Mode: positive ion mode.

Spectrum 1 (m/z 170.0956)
strong (>30%): 170.0954 [C12H12N+ precursor] 124.0860 93.0565 [C6H7N+•] 92.0487 [C6H6N+]
medium (5-30%): 124.0751 109.0751 96.0674 83.0595 70.0645 [C4H8N+] 68.0488 [C4H6N+]
Which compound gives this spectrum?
Ion formula C12H12N+; adduct and structure open. Confidence 1.00. RT = 91 s

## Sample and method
Species: Homo sapiens
Mass spectrometer: Orbitrap Fusion Lumos
Preparation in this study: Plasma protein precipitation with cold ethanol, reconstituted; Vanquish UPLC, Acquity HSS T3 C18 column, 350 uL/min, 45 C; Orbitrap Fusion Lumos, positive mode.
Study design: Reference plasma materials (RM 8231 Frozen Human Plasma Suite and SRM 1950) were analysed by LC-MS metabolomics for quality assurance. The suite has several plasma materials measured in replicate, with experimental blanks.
Group: suite 3 material B
Method: C18 HSS T3, positive mode
Material: plasma (NIST RM 8231 suite)
Extract: cold ethanol protein precipitation
Project: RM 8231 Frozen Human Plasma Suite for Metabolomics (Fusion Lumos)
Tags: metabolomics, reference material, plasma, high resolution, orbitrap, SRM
